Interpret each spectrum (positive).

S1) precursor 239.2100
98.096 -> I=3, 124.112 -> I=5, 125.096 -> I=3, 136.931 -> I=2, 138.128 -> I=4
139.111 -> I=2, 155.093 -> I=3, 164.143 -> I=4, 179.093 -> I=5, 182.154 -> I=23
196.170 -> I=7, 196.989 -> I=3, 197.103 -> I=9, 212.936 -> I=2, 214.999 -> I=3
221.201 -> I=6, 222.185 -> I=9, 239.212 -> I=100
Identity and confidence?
Composition C14H27N2O+; not identified further. Confidence 0.95. Retention 1.7 min.
Fragment ions: m/z 98.096 C6H12N+; m/z 124.112 C8H14N+; m/z 125.096 C8H13O+; m/z 138.128 C9H16N+; m/z 139.111 C9H15O+; m/z 164.143 C11H18N+ (C3H9NO lost); m/z 182.154 C11H20NO+ (C3H7N lost); m/z 196.170 C12H22NO+ (C2H5N lost); m/z 221.201 C14H25N2+ (H2O lost); m/z 222.185 C14H24NO+ (NH3 lost); m/z 239.212 C14H27N2O+ (precursor)

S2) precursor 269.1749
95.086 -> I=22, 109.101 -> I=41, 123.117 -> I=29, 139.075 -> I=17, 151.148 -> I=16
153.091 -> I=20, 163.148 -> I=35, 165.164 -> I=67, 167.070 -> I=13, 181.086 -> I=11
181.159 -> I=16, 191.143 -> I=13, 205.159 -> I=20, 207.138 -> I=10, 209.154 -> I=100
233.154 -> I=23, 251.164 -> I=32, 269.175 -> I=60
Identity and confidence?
Composition C15H25O4+; not identified further. Confidence 0.99. Retention 2.7 min.
Fragment ions: m/z 95.086 C7H11+; m/z 109.101 C8H13+; m/z 123.117 C9H15+; m/z 139.075 C8H11O2+; m/z 151.148 C11H19+; m/z 153.091 C9H13O2+; m/z 163.148 C12H19+; m/z 165.164 C12H21+; m/z 167.070 C9H11O3+; m/z 181.086 C10H13O3+ (C5H12O lost); m/z 181.159 C12H21O+ (C3H4O3 lost); m/z 191.143 C13H19O+ (C2H6O3 lost); m/z 205.159 C14H21O+ (CH2O2 + H2O lost); m/z 207.138 C13H19O2+ (C2H6O2 lost); m/z 209.154 C13H21O2+ (C2H4O2 lost); m/z 233.154 C15H21O2+ (2 H2O lost); m/z 251.164 C15H23O3+ (H2O lost); m/z 269.175 C15H25O4+ (precursor)

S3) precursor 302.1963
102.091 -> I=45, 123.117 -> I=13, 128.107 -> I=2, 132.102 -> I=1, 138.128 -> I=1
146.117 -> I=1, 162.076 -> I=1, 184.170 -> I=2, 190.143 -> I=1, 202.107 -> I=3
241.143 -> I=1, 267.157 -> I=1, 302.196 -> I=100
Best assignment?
Likely formula C15H27NO5 ([M+H]+, ion C15H28NO5+). Confidence 0.96. Retention 2.8 min.
Structure candidates for C15H27NO5 [M+H]+, most likely first: CC1(C)CC(OC(=O)CCC(=O)O)CC(C)(C)N1CCO (0.58); CC1(C)CC(O)CC(C)(C)N1CCOC(=O)CCC(=O)O (0.05); CCON1C(C)(C)CC(OC(=O)CCC(=O)O)CC1(C)C (0.04); CC(O)N1C(C)(C)CC(OC(=O)CCC(=O)O)CC1(C)C (0.03); none of these (0.30)
Fragment ions: m/z 102.091 C5H12NO+; m/z 123.117 C9H15+; m/z 202.107 C9H16NO4+; m/z 302.196 C15H28NO5+ (precursor)

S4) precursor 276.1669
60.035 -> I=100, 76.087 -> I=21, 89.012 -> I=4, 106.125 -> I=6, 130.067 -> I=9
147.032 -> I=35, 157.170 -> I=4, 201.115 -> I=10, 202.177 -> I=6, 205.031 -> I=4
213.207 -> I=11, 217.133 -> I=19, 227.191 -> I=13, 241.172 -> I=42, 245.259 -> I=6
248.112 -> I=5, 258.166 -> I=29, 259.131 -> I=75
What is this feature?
Not annotated. Retention 3.4 min.

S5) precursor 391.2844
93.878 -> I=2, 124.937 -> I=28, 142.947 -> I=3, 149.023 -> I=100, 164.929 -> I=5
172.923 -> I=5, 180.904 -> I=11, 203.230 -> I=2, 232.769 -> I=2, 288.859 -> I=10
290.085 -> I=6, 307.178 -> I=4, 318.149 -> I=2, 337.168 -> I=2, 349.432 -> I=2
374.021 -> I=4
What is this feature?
Composition C24H39O4+; not identified further. Class: Benzene and substituted derivatives. Confidence 0.92. Retention 3.7 min.
Structure candidates for C24H38O4 [M+H]+, most likely first: Dioctyl Phthalate, CCCCCCCCOC(=O)c1ccccc1C(=O)OCCCCCCCC (0.04); Di-n-2-propylpentylphthalate, CCCC(CCC)COC(=O)c1ccccc1C(=O)OCC(CCC)CCC (0.04); Diisooctyl phthalate, CC(C)CCCCCOC(=O)c1ccccc1C(=O)OCCCCCC(C)C (0.04); none of these (0.88)
Fragment ions: m/z 149.023 C8H5O3+

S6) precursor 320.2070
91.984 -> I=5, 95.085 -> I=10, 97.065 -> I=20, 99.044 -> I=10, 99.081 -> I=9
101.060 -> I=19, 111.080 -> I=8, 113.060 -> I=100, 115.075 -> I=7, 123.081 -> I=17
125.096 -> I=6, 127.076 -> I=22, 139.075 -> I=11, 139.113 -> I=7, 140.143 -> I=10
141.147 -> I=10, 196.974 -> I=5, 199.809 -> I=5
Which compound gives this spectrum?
Likely formula C15H26O6 ([M+NH4]+, ion C15H30NO6+). Confidence 0.93. Retention 4.4 min.
Structure candidates for C15H26O6 [M+NH4]+, most likely first: CC1(C)OCC(C2OC(C)(C)OC2C2COC(C)(C)O2)O1 (0.10); none of these (0.90)
Fragment ions: m/z 95.085 C7H11+; m/z 97.065 C6H9O+; m/z 99.044 C5H7O2+; m/z 99.081 C6H11O+; m/z 101.060 C5H9O2+; m/z 111.080 C7H11O+; m/z 113.060 C6H9O2+; m/z 115.075 C6H11O2+; m/z 123.081 C8H11O+; m/z 125.096 C8H13O+; m/z 127.076 C7H11O2+; m/z 139.075 C8H11O2+

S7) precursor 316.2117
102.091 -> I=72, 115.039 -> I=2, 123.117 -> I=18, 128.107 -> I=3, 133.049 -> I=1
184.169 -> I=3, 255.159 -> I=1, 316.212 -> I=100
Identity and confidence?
Likely formula C16H29NO5 ([M+H]+, ion C16H30NO5+). Confidence 0.90. Retention 4.7 min.
Structure candidates for C16H29NO5 [M+H]+, most likely first: COC(=O)CCC(=O)OCCN1C(C)(C)CC(O)CC1(C)C (0.11); CC1(C)CC(OC(=O)CCCC(=O)O)CC(C)(C)N1CCO (in silico) (0.03); COC(=O)CCC(=O)OC1CC(C)(C)N(CCO)C(C)(C)C1 (in silico) (0.03); none of these (0.83)
Fragment ions: m/z 102.091 C5H12NO+; m/z 123.117 C9H15+; m/z 184.169 C11H22NO+; m/z 316.212 C16H30NO5+ (precursor)

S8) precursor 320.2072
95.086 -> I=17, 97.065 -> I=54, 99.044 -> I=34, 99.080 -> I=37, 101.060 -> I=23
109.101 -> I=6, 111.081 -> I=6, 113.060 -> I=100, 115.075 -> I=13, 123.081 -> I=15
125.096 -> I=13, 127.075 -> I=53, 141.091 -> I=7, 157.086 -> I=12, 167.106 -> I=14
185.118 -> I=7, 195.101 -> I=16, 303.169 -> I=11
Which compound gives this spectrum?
Likely formula C15H26O6 ([M+NH4]+, ion C15H30NO6+). Confidence 0.95. Retention 5.4 min.
Structure candidates for C15H26O6 [M+NH4]+, most likely first: CC1(C)OCC(C2OC(C)(C)OC2C2COC(C)(C)O2)O1 (0.12); none of these (0.88)
Fragment ions: m/z 95.086 C7H11+; m/z 97.065 C6H9O+; m/z 99.044 C5H7O2+; m/z 99.080 C6H11O+; m/z 101.060 C5H9O2+; m/z 109.101 C8H13+; m/z 111.081 C7H11O+; m/z 113.060 C6H9O2+; m/z 115.075 C6H11O2+; m/z 123.081 C8H11O+; m/z 125.096 C8H13O+; m/z 127.075 C7H11O2+; m/z 141.091 C8H13O2+; m/z 157.086 C8H13O3+; m/z 167.106 C10H15O2+; m/z 185.118 C10H17O3+

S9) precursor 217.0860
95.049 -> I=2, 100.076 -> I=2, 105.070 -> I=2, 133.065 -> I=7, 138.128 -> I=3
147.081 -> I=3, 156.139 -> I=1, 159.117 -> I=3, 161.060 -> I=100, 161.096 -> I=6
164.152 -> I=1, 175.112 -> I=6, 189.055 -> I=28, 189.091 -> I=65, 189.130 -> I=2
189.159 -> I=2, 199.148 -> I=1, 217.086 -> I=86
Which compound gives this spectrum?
Composition C13H13O3+; not identified further. Confidence 1.00. Retention 5.7 min.
Fragment ions: m/z 133.065 C9H9O+ (C4H4O2 lost); m/z 161.060 C10H9O2+ (C3H4O lost); m/z 161.096 C11H13O+ (C2O2 lost); m/z 189.055 C11H9O3+ (C2H4 lost); m/z 189.091 C12H13O2+ (CO lost); m/z 217.086 C13H13O3+ (precursor)

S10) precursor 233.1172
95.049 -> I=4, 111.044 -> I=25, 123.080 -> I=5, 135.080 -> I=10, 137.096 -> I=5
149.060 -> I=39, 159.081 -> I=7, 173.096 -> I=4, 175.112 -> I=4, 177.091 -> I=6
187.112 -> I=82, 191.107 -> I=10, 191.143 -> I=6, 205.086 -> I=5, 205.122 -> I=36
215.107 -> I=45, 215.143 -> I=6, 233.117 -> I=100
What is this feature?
Likely formula C14H16O3 ([M+H]+, ion C14H17O3+). Confidence 0.70. Retention 5.8 min.
Fragment ions: m/z 95.049 C6H7O+; m/z 111.044 C6H7O2+; m/z 123.080 C8H11O+; m/z 135.080 C9H11O+ (C5H6O2 lost); m/z 137.096 C9H13O+ (C5H4O2 lost); m/z 149.060 C9H9O2+ (C5H8O lost); m/z 159.081 C11H11O+ (C3H6O2 lost); m/z 173.096 C12H13O+ (C2H4O2 lost); m/z 175.112 C12H15O+ (C2H2O2 lost); m/z 177.091 C11H13O2+ (C3H4O lost); m/z 187.112 C13H15O+ (CH2O2 lost); m/z 191.107 C12H15O2+ (C2H2O lost); m/z 205.086 C12H13O3+ (C2H4 lost); m/z 205.122 C13H17O2+ (CO lost); m/z 215.107 C14H15O2+ (H2O lost); m/z 233.117 C14H17O3+ (precursor)

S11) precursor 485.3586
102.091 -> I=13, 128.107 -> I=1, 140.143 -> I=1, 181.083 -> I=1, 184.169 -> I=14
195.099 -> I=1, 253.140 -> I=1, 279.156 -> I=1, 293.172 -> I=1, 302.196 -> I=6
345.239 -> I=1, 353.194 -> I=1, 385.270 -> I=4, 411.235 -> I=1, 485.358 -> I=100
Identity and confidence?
Likely formula C26H48N2O6 ([M+H]+, ion C26H49N2O6+). Class: Piperidines. Confidence 0.98. Retention 5.8 min.
Structure candidates for C26H48N2O6 [M+H]+, most likely first: CC1(C)CC(OC(=O)CCC(=O)OC2CC(C)(C)N(CCO)C(C)(C)C2)CC(C)(C)N1CCO (0.49); CCON1C(C)(C)CC(OC(=O)CCC(=O)OC2CC(C)(C)N(OCC)C(C)(C)C2)CC1(C)C (0.05); none of these (0.46)
Fragment ions: m/z 102.091 C5H12NO+; m/z 128.107 C7H14NO+; m/z 140.143 C9H18N+; m/z 184.169 C11H22NO+; m/z 253.140 C9H21N2O6+; m/z 279.156 C11H23N2O6+; m/z 293.172 C12H25N2O6+; m/z 302.196 C15H28NO5+; m/z 345.239 C17H33N2O5+; m/z 385.270 C20H37N2O5+; m/z 485.358 C26H49N2O6+ (precursor)

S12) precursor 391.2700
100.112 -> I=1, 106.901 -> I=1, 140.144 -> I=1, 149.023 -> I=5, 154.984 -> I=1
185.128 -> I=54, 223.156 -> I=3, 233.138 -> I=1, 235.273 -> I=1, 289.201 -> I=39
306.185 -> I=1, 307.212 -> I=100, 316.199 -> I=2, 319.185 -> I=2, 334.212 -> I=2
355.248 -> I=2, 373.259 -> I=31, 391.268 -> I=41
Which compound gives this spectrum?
Likely formula C21H34N4O3 ([M+H]+, ion C21H35N4O3+). Confidence 0.92. Retention 6.2 min.
Structure candidates for C21H34N4O3 [M+H]+, most likely first: CCCCC(=O)Nc1cc(NC(=O)CCCC)c(NC(=O)CCCC)cc1N (in silico) (0.13); CC(C)(C)C(=O)Nc1cc(NC(=O)C(C)(C)C)c(NC(=O)C(C)(C)C)cc1N (in silico) (0.05); none of these (0.82)
Fragment ions: m/z 149.023 C8H5O3+; m/z 185.128 C9H17N2O2+; m/z 289.201 C16H25N4O+; m/z 307.212 C16H27N4O2+ (C5H8O lost); m/z 373.259 C21H33N4O2+ (H2O lost); m/z 391.268 C21H35N4O3+ (precursor)

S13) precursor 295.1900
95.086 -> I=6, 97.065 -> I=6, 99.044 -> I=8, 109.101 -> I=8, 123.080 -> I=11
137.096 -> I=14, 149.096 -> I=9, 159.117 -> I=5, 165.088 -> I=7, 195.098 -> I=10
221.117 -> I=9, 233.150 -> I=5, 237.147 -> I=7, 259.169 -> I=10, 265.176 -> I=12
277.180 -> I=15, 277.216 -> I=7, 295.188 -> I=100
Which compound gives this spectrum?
Composition C17H27O4+; not identified further. Confidence 1.00. Retention 6.6 min.
Fragment ions: m/z 95.086 C7H11+; m/z 97.065 C6H9O+; m/z 99.044 C5H7O2+; m/z 109.101 C8H13+; m/z 123.080 C8H11O+; m/z 137.096 C9H13O+; m/z 149.096 C10H13O+; m/z 159.117 C12H15+; m/z 221.117 C13H17O3+ (C4H10O lost); m/z 237.147 C14H21O3+ (C3H6O lost); m/z 259.169 C17H23O2+ (2 H2O lost); m/z 277.180 C17H25O3+ (H2O lost); m/z 295.188 C17H27O4+ (precursor)

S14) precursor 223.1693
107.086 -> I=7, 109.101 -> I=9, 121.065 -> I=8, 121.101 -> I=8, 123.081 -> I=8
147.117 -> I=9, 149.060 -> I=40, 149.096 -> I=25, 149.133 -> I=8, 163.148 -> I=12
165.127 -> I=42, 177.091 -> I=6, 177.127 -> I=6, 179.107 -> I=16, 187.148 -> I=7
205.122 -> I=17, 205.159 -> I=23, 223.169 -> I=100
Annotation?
Likely formula C14H22O2 ([M+H]+, ion C14H23O2+). Confidence 0.97. Retention 6.8 min.
Fragment ions: m/z 107.086 C8H11+; m/z 109.101 C8H13+; m/z 121.065 C8H9O+; m/z 121.101 C9H13+; m/z 123.081 C8H11O+; m/z 147.117 C11H15+ (C3H8O2 lost); m/z 149.096 C10H13O+ (C4H10O lost); m/z 149.133 C11H17+ (C3H6O2 lost); m/z 163.148 C12H19+ (C2H4O2 lost); m/z 165.127 C11H17O+ (C3H6O lost); m/z 177.127 C12H17O+ (C2H6O lost); m/z 179.107 C11H15O2+ (C3H8 lost); m/z 187.148 C14H19+ (2 H2O lost); m/z 205.159 C14H21O+ (H2O lost); m/z 223.169 C14H23O2+ (precursor)

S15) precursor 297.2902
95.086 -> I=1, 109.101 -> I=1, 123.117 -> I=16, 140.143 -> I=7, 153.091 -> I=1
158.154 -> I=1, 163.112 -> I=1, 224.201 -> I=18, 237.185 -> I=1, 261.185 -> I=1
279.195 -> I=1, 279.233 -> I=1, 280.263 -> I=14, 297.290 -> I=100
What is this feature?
Likely formula C18H36N2O ([M+H]+, ion C18H37N2O+). Confidence 0.91. Retention 7.2 min.
Structure candidates for C18H36N2O [M+H]+, most likely first: N-(2,2,6,6-tetramethylpiperidin-4-yl)nonanamide, CCCCCCCCC(=O)NC1CC(C)(C)NC(C)(C)C1 (0.13); none of these (0.87)
Fragment ions: m/z 109.101 C8H13+; m/z 123.117 C9H15+; m/z 140.143 C9H18N+; m/z 158.154 C9H20NO+; m/z 163.112 C11H15O+; m/z 224.201 C14H26NO+ (C4H11N lost); m/z 280.263 C18H34NO+ (NH3 lost); m/z 297.290 C18H37N2O+ (precursor)

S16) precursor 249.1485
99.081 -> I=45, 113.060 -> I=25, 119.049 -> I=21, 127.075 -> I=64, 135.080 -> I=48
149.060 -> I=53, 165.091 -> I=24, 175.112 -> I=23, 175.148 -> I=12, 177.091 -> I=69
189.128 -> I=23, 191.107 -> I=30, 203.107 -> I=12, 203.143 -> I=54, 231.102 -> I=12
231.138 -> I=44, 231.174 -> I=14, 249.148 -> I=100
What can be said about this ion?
Likely formula C15H20O3 ([M+H]+, ion C15H21O3+). Confidence 0.93. Retention 7.4 min.
Fragment ions: m/z 99.081 C6H11O+; m/z 113.060 C6H9O2+; m/z 119.049 C8H7O+; m/z 127.075 C7H11O2+; m/z 135.080 C9H11O+; m/z 149.060 C9H9O2+; m/z 165.091 C10H13O2+ (C5H8O lost); m/z 175.112 C12H15O+ (C3H6O2 lost); m/z 175.148 C13H19+ (C2H2O3 lost); m/z 177.091 C11H13O2+ (C4H8O lost); m/z 189.128 C13H17O+ (C2H4O2 lost); m/z 191.107 C12H15O2+ (C3H6O lost); m/z 203.107 C13H15O2+ (C2H6O lost); m/z 203.143 C14H19O+ (CH2O2 lost); m/z 231.138 C15H19O2+ (H2O lost); m/z 249.148 C15H21O3+ (precursor)

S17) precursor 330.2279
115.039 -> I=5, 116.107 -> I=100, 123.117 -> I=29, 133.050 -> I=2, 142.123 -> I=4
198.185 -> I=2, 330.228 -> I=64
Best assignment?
Likely formula C17H31NO5 ([M+H]+, ion C17H32NO5+). Class: Fatty Acyls. Confidence 0.96. Retention 7.6 min.
Structure candidates for C17H31NO5 [M+H]+, most likely first: COCCN1C(C)(C)CC(OC(=O)CCCC(=O)O)CC1(C)C (in silico) (0.09); COCCN1C(C)(C)CC(OC(=O)CCC(=O)OC)CC1(C)C (in silico) (0.06); none of these (0.85)
Fragment ions: m/z 115.039 C5H7O3+; m/z 116.107 C6H14NO+; m/z 123.117 C9H15+; m/z 142.123 C8H16NO+; m/z 330.228 C17H32NO5+ (precursor)

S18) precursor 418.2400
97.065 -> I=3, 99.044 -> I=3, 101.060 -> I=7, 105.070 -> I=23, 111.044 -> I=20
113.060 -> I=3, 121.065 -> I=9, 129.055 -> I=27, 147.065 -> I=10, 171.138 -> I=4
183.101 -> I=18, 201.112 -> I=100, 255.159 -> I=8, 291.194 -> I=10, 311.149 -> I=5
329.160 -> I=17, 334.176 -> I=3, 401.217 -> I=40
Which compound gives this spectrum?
Composition C20H36NO8+; not identified further. Confidence 1.00. Retention 7.6 min.
Fragment ions: m/z 101.060 C5H9O2+; m/z 105.070 C8H9+; m/z 111.044 C6H7O2+; m/z 121.065 C8H9O+; m/z 129.055 C6H9O3+; m/z 147.065 C6H11O4+; m/z 183.101 C10H15O3+; m/z 201.112 C10H17O4+; m/z 255.159 C14H23O4+; m/z 291.194 C18H27O3+; m/z 329.160 C16H25O7+ (C4H11NO lost); m/z 401.217 C20H33O8+ (NH3 lost)

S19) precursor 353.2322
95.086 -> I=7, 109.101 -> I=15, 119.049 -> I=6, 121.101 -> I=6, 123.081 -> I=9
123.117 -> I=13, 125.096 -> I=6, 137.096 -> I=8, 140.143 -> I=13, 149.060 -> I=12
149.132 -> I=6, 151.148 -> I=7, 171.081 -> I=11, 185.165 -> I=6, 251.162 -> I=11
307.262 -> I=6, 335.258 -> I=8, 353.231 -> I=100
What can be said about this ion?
Composition C20H33O5+; not identified further. Confidence 0.97. Retention 8.9 min.
Fragment ions: m/z 95.086 C7H11+; m/z 109.101 C8H13+; m/z 119.049 C8H7O+; m/z 121.101 C9H13+; m/z 123.081 C8H11O+; m/z 123.117 C9H15+; m/z 125.096 C8H13O+; m/z 137.096 C9H13O+; m/z 149.060 C9H9O2+; m/z 149.132 C11H17+; m/z 151.148 C11H19+; m/z 171.081 C12H11O+; m/z 353.231 C20H33O5+ (precursor)

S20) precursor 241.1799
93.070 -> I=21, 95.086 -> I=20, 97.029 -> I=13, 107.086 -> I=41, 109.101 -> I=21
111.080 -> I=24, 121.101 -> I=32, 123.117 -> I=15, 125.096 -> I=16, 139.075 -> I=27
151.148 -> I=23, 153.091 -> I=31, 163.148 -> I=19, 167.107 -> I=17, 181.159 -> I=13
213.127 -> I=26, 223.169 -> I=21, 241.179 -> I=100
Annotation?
Composition C14H25O3+; not identified further. Confidence 1.00. Retention 9.1 min.
Fragment ions: m/z 93.070 C7H9+; m/z 95.086 C7H11+; m/z 97.029 C5H5O2+; m/z 107.086 C8H11+; m/z 109.101 C8H13+; m/z 111.080 C7H11O+; m/z 121.101 C9H13+; m/z 123.117 C9H15+; m/z 125.096 C8H13O+; m/z 139.075 C8H11O2+; m/z 151.148 C11H19+ (C3H6O3 lost); m/z 153.091 C9H13O2+ (C5H12O lost); m/z 163.148 C12H19+ (C2H6O3 lost); m/z 167.107 C10H15O2+ (C4H10O lost); m/z 181.159 C12H21O+ (C2H4O2 lost); m/z 223.169 C14H23O2+ (H2O lost); m/z 241.179 C14H25O3+ (precursor)

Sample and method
Organism: Homo sapiens
Acquired on: LTQ Orbitrap Velos
Study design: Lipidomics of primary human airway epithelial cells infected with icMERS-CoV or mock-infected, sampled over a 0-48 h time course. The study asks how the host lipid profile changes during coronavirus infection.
Run details: treatment: mock infection; method: lipidomics LC-MS/MS positive mode, HSS T3 column, LTQ Orbitrap Velos; time: 36 h; material: primary human airway epithelial cells
Dataset: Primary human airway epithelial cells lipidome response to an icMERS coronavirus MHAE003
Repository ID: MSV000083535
